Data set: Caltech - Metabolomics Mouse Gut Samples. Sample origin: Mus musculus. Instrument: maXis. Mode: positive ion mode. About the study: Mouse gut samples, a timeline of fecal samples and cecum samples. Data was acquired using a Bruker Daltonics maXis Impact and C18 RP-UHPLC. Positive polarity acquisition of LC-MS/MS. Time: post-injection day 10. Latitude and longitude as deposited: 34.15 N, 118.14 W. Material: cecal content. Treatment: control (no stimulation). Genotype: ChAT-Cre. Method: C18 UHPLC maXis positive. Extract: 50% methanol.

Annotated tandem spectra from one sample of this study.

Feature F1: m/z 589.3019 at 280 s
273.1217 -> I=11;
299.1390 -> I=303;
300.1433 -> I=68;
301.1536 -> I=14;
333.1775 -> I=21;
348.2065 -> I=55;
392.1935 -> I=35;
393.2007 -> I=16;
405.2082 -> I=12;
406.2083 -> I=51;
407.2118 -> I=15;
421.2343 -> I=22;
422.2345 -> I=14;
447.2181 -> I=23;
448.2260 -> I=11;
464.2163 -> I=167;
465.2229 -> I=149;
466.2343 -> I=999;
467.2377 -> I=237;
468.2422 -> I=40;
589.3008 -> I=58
Ion C33H41N4O6+, likely [M+H]+ of C33H40N4O6; structure open. Likely class: Tetrapyrroles and derivatives.
Assigned peaks: 299.1390 C20H17N3+•; 406.2083 C24H28N3O3+; 464.2163 C26H30N3O5+; 465.2229 C28H33O6+; 466.2343 C31H32NO3+; 589.3008 C33H41N4O6+ precursor
Chance of each structure for C33H40N4O6 [M+H]+: CC=C1C(=CC2=NC(=Cc3[nH]c(CC4NC(=O)C(CC)=C4C)c(C)c3CCC(=O)O)C(CCC(=O)O)=C2C)NC(=O)C1C (in silico) 0.12; other 0.88

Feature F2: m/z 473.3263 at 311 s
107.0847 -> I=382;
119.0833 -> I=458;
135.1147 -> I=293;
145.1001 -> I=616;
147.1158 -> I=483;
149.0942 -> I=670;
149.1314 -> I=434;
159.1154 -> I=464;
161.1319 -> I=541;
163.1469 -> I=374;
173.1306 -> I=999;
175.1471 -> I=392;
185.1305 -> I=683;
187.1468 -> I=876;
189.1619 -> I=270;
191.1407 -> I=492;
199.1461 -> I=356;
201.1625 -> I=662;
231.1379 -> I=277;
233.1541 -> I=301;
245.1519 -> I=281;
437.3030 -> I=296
Level 3: related to the [M+H]+ ion of Dumortierigenin, CC1(C)CC(O)C23CC(OC2=O)C2(C)C(=CCC4C5(C)CCC(O)C(C)(C)C5CCC42C)C3C1, with +O -CH2 (+1.9793 Da). Ion C29H45O5+, neutral C29H44O5. Treat the relationship as a lead only.
Assigned peaks: 107.0847 C8H11+; 145.1001 C11H13+; 147.1158 C11H15+; 149.0942 C10H13O+; 149.1314 C11H17+; 159.1154 C12H15+; 161.1319 C12H17+; 173.1306 C13H17+; 175.1471 C13H19+; 185.1305 C14H17+; 187.1468 C14H19+; 189.1619 C14H21+; 199.1461 C15H19+; 201.1625 C15H21+; 245.1519 C16H21O2+; 437.3030 C29H41O3+ loss of 2 H2O

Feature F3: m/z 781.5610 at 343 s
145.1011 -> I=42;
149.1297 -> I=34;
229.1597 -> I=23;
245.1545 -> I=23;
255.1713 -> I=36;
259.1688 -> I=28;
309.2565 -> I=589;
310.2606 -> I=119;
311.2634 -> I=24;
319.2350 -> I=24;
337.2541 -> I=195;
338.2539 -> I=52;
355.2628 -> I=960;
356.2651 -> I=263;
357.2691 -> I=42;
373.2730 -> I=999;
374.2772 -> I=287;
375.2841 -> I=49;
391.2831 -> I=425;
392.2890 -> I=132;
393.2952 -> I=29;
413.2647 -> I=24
Ion formula C48H77O8+; adduct and structure open. Likely class: Steroids and steroid derivatives.
Assigned peaks: 145.1011 C11H13+; 309.2565 C23H33+; 373.2730 C24H37O3+; 391.2831 C24H39O4+

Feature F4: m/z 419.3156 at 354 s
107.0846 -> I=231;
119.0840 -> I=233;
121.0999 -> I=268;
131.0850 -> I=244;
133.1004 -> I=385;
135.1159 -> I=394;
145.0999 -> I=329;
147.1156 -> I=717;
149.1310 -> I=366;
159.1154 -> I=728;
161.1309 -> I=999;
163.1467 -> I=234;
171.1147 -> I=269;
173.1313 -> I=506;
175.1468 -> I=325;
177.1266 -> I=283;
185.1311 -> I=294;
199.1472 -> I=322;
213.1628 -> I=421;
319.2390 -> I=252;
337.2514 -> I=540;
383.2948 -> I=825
Ion formula C26H43O4+; adduct and structure open. Likely class: Steroids and steroid derivatives.
Assigned peaks: 107.0846 C8H11+; 119.0840 C9H11+; 121.0999 C9H13+; 131.0850 C10H11+; 133.1004 C10H13+; 135.1159 C10H15+; 145.0999 C11H13+; 147.1156 C11H15+; 149.1310 C11H17+; 159.1154 C12H15+; 161.1309 C12H17+; 163.1467 C12H19+; 173.1313 C13H17+; 175.1468 C13H19+; 177.1266 C12H17O+; 185.1311 C14H17+; 199.1472 C15H19+; 213.1628 C16H21+; 319.2390 C24H31+; 337.2514 C24H33O+ loss of C2H10O3
Chance of each structure: CCOC(=O)CCC(C)C1CCC2C3C(O)C(O)C4CC(O)CCC4(C)C3CCC12C as [M+H-H2O]+ 0.10; CCOC(=O)CCC(C)C1CCC2C3CC(=O)C4CC(O)CCC4(C)C3CCC12C as [M+H]+ (in silico) 0.08; other 0.82

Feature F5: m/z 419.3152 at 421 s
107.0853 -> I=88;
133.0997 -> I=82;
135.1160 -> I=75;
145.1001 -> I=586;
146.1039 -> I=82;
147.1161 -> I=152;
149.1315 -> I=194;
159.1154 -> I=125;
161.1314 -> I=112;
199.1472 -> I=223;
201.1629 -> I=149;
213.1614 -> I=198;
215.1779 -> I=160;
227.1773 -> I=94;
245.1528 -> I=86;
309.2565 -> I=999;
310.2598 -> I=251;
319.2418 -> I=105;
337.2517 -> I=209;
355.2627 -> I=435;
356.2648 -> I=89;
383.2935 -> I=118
Ion C26H43O4+, likely [M+H]+ of C26H42O4; structure open. Likely class: Steroids and steroid derivatives.
Assigned peaks: 107.0853 C8H11+; 133.0997 C10H13+; 135.1160 C10H15+; 145.1001 C11H13+; 147.1161 C11H15+; 149.1315 C11H17+; 159.1154 C12H15+; 161.1314 C12H17+; 199.1472 C15H19+; 201.1629 C15H21+; 213.1614 C16H21+; 215.1779 C16H23+; 227.1773 C17H23+; 245.1528 C16H21O2+; 309.2565 C23H33+; 337.2517 C24H33O+ loss of C2H10O3; 355.2627 C24H35O2+ loss of C2H8O2; 383.2935 C26H39O2+ loss of 2 H2O
Chance of each structure for C26H42O4 [M+H]+: CCOC(=O)CCC(C)C1CCC2C3CCC4CC(O)CCC4(C)C3CC(=O)C12C (in silico) 0.12; COC(=O)CCC(C)C1CCC2C3CCC4CC(OC)CCC4(C)C3CC(=O)C12C 0.04; other 0.84

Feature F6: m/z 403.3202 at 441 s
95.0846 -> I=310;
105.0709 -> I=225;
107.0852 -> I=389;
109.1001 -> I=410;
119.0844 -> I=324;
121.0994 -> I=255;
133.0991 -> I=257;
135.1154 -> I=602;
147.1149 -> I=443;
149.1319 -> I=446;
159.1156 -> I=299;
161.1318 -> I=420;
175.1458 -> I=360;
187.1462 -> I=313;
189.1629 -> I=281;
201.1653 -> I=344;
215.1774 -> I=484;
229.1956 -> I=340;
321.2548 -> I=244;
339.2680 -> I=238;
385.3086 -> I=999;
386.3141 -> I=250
Ion formula C26H43O3+; adduct and structure open. Likely class: Steroids and steroid derivatives.
Assigned peaks: 95.0846 C7H11+; 107.0852 C8H11+; 109.1001 C8H13+; 119.0844 C9H11+; 135.1154 C10H15+; 149.1319 C11H17+; 159.1156 C12H15+; 161.1318 C12H17+; 187.1462 C14H19+; 189.1629 C14H21+; 215.1774 C16H23+; 321.2548 C24H33+ loss of C2H10O3; 385.3086 C26H41O2+ loss of H2O
